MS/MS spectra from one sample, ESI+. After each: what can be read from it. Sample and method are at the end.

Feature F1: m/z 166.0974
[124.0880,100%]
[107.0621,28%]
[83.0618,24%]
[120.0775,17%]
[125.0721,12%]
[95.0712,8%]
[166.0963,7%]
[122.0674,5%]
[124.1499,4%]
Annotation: Ion C8H12N3O+, likely [M+H]+ of C8H11N3O; structure open. Confidence 0.95. Elutes at 4.6 min.
Fragment ions: 83.0618 C4H7N2+ (C4H5NO lost) | 107.0621 C6H7N2+ (C2H5NO lost) | 124.0880 C6H10N3+ (C2H2O lost) | 125.0721 C6H9N2O+ (C2H3N lost) | 166.0963 C8H12N3O+ precursor

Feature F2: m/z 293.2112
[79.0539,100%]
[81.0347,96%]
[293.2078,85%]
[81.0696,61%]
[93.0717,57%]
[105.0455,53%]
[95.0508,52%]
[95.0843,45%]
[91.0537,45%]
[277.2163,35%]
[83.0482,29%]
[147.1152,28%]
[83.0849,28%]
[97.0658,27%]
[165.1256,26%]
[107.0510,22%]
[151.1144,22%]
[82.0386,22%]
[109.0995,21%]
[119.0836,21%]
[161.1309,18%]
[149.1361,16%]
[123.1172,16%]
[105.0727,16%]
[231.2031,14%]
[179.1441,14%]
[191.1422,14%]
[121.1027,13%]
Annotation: No confident match or formula. Elutes at 3.7 min.

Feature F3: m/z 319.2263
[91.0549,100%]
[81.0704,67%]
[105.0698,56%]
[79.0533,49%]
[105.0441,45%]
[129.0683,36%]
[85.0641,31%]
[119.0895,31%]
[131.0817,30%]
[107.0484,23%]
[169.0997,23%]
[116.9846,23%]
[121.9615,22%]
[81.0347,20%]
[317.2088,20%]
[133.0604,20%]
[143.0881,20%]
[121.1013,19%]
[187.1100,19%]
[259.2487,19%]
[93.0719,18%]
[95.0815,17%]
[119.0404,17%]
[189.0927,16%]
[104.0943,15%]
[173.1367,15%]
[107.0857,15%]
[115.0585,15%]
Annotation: Ion C20H31O3+, likely [M+H]+ of C20H30O3; structure open. Confidence 0.90. Elutes at 3.8 min.
Fragment ions: 79.0533 C6H7+ | 81.0347 C5H5O+ | 81.0704 C6H9+ | 85.0641 C5H9O+ | 91.0549 C7H7+ | 93.0719 C7H9+ | 105.0698 C8H9+ | 107.0484 C7H7O+ | 107.0857 C8H11+ | 121.1013 C9H13+ (C11H18O3 lost) | 129.0683 C10H9+ (C10H22O3 lost) | 169.0997 C13H13+ (C7H18O3 lost) | 187.1100 C13H15O+ (C7H16O2 lost) | 189.0927 C12H13O2+ (C8H18O lost)

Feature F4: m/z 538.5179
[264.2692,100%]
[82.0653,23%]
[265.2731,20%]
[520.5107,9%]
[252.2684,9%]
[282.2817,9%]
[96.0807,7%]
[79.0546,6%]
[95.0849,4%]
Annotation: Fragments are those of a ceramide. Mass fits Cer 18:1;O2/16:0, C34H67NO3, as [M+H]+. Elutes at 5.2 min.
Fragment ions: 79.0546 C6H7+ | 82.0653 C5H8N+ | 95.0849 C7H11+ | 96.0807 C6H10N+ | 252.2684 C17H34N+ | 264.2692 C18H34N+ | 282.2817 C18H36NO+ | 520.5107 C34H66NO2+ (H2O lost)

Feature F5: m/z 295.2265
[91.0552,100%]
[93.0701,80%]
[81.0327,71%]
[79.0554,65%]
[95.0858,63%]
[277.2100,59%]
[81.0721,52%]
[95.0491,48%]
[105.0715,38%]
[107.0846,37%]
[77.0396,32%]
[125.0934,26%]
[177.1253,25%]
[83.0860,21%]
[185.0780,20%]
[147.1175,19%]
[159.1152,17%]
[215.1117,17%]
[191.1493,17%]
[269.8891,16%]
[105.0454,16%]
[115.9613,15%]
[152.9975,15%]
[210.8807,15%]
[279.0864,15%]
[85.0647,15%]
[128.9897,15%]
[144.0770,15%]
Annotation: Composition C18H31O3+; not identified further. Confidence 0.99. Elutes at 4.1 min.
Fragment ions: 77.0396 C6H5+ | 79.0554 C6H7+ | 81.0327 C5H5O+ | 83.0860 C6H11+ | 85.0647 C5H9O+ | 91.0552 C7H7+ | 93.0701 C7H9+ | 95.0491 C6H7O+ | 95.0858 C7H11+ | 105.0715 C8H9+ (C10H22O3 lost) | 107.0846 C8H11+ (C10H20O3 lost) | 147.1175 C11H15+ (C7H16O3 lost) | 159.1152 C12H15+ (C6H16O3 lost)

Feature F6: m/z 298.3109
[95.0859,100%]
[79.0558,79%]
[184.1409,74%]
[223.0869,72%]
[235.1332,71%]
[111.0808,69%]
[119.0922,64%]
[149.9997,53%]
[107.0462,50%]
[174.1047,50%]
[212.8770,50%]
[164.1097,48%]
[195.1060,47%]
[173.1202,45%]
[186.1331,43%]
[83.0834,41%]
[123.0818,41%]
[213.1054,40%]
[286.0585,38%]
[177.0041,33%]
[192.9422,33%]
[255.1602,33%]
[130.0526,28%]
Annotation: No confident match or formula. Elutes at 4.5 min.

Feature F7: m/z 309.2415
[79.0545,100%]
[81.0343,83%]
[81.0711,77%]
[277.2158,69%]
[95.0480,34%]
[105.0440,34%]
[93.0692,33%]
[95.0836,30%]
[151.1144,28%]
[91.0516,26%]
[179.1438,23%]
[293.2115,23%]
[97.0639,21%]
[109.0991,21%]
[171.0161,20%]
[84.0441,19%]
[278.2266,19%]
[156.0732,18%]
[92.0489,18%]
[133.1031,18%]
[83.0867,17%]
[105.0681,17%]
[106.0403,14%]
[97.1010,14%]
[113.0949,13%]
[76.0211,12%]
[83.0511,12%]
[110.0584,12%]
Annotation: Composition C19H33O3+; not identified further. Confidence 1.00. Elutes at 3.9 min.
Fragment ions: 79.0545 C6H7+ | 81.0343 C5H5O+ | 81.0711 C6H9+ | 83.0511 C5H7O+ | 83.0867 C6H11+ | 93.0692 C7H9+ | 95.0480 C6H7O+ | 97.0639 C6H9O+ | 97.1010 C7H13+ | 113.0949 C7H13O+ (C12H20O2 lost) | 133.1031 C10H13+ (C9H20O3 lost) | 179.1438 C12H19O+ (C7H14O2 lost) | 277.2158 C18H29O2+ (CH4O lost) | 293.2115 C18H29O3+ (CH4 lost)

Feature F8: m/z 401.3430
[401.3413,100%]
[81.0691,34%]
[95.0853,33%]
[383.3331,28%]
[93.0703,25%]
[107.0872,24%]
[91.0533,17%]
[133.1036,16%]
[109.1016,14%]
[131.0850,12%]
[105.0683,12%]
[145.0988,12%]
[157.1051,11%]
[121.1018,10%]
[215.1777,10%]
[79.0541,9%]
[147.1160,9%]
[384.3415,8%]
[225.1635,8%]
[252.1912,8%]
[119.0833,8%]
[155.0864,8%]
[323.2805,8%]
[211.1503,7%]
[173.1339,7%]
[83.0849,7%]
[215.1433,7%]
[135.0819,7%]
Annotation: Composition C27H45O2+; not identified further. Confidence 1.00. Elutes at 4.3 min.
Fragment ions: 79.0541 C6H7+ | 81.0691 C6H9+ | 83.0849 C6H11+ | 91.0533 C7H7+ | 93.0703 C7H9+ | 95.0853 C7H11+ | 105.0683 C8H9+ | 107.0872 C8H11+ | 109.1016 C8H13+ | 121.1018 C9H13+ | 131.0850 C10H11+ | 135.0819 C9H11O+ | 147.1160 C11H15+ | 155.0864 C12H11+ | 173.1339 C13H17+ | 211.1503 C16H19+ (C11H26O2 lost) | 215.1433 C15H19O+ (C12H26O lost) | 215.1777 C16H23+ (C11H22O2 lost) | 383.3331 C27H43O+ (H2O lost) | 401.3413 C27H45O2+ precursor

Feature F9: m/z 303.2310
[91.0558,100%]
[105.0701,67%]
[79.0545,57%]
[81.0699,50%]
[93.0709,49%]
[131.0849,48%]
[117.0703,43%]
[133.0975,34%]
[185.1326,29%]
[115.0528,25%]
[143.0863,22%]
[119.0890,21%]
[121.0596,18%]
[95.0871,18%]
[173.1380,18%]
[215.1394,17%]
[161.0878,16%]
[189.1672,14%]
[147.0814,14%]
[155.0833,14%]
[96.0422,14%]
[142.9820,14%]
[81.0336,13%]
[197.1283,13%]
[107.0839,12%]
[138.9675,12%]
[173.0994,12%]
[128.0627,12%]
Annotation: Composition C20H31O2+; not identified further. Confidence 0.99. Elutes at 3.8 min.
Fragment ions: 79.0545 C6H7+ | 81.0336 C5H5O+ | 81.0699 C6H9+ | 91.0558 C7H7+ | 93.0709 C7H9+ | 95.0871 C7H11+ | 105.0701 C8H9+ (C12H22O2 lost) | 107.0839 C8H11+ (C12H20O2 lost) | 115.0528 C9H7+ (C11H24O2 lost) | 117.0703 C9H9+ (C11H22O2 lost) | 131.0849 C10H11+ (C10H20O2 lost) | 143.0863 C11H11+ (C9H20O2 lost) | 147.0814 C10H11O+ (C10H20O lost) | 185.1326 C14H17+ (C6H14O2 lost)
Ranked candidates for C20H30O2 [M+H]+: Methyl-1-testosterone, CC12C=CC(=O)CC1CCC1C2CCC2(C)C1CCC2(C)O, p=0.26 | CC1CCC2C3CCC4CC(=O)C=CC4(C)C3CCC12CO, p=0.06 | CCC12CCC3C(CCC4CC(=O)C=CC43C)C1CCC2O, p=0.05 | Mibolerone, CC1CC2=CC(=O)CCC2C2CCC3(C)C(CCC3(C)O)C12, p=0.03 | none of these, p=0.60

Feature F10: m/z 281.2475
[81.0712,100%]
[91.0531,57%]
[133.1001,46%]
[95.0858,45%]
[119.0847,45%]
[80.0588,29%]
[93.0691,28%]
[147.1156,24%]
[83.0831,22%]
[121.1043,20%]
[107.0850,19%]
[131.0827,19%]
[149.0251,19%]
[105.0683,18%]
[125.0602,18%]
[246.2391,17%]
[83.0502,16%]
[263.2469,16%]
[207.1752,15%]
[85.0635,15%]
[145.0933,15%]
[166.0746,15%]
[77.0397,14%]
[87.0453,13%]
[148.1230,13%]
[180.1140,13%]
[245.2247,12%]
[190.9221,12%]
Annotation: Composition C18H33O2+; not identified further. Confidence 0.98. Elutes at 4.1 min.
Fragment ions: 77.0397 C6H5+ | 81.0712 C6H9+ | 83.0502 C5H7O+ (C13H26O lost) | 85.0635 C5H9O+ (C13H24O lost) | 87.0453 C4H7O2+ (C14H26 lost) | 91.0531 C7H7+ (C11H26O2 lost) | 93.0691 C7H9+ (C11H24O2 lost) | 95.0858 C7H11+ (C11H22O2 lost) | 105.0683 C8H9+ (C10H24O2 lost) | 107.0850 C8H11+ (C10H22O2 lost) | 119.0847 C9H11+ (C9H22O2 lost) | 125.0602 C7H9O2+ (C11H24 lost) | 133.1001 C10H13+ (C8H20O2 lost) | 147.1156 C11H15+ (C7H18O2 lost) | 207.1752 C14H23O+ (C4H10O lost) | 245.2247 C18H29+ (2 H2O lost)

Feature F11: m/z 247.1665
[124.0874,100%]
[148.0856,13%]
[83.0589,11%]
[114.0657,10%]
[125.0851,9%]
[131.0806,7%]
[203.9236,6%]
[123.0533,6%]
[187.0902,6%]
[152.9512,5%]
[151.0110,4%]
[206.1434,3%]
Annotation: Composition C12H19N6+; not identified further. Confidence 0.99. Elutes at 4.4 min.
Fragment ions: 83.0589 C4H7N2+ (C8H12N4 lost) | 124.0874 C6H10N3+ (C6H9N3 lost) | 148.0856 C8H10N3+ (C4H9N3 lost)

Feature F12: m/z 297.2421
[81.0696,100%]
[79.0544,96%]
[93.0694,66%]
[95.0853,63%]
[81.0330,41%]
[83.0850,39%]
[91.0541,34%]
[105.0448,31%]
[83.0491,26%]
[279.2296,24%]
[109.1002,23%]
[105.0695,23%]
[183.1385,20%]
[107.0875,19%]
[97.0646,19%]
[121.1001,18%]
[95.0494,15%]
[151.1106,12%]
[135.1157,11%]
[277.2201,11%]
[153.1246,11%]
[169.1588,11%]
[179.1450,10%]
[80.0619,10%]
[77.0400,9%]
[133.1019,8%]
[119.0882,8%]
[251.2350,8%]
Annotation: Composition C18H33O3+; not identified further. Confidence 1.00. Elutes at 3.7 min.
Fragment ions: 77.0400 C6H5+ | 79.0544 C6H7+ | 81.0330 C5H5O+ | 81.0696 C6H9+ | 83.0491 C5H7O+ | 83.0850 C6H11+ | 91.0541 C7H7+ | 93.0694 C7H9+ | 95.0494 C6H7O+ | 95.0853 C7H11+ | 97.0646 C6H9O+ | 105.0695 C8H9+ (C10H24O3 lost) | 107.0875 C8H11+ (C10H22O3 lost) | 109.1002 C8H13+ (C10H20O3 lost) | 121.1001 C9H13+ (C9H20O3 lost) | 133.1019 C10H13+ (C8H20O3 lost) | 135.1157 C10H15+ (C8H18O3 lost) | 151.1106 C10H15O+ (C8H18O2 lost) | 169.1588 C11H21O+ (C7H12O2 lost) | 179.1450 C12H19O+ (C6H14O2 lost) | 183.1385 C11H19O2+ (C7H14O lost) | 251.2350 C17H31O+ (CH2O2 lost) | 279.2296 C18H31O2+ (H2O lost)

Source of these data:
Species: Mus musculus
Instrument: maXis
Health: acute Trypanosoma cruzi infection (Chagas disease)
Material: heart tissue
Title: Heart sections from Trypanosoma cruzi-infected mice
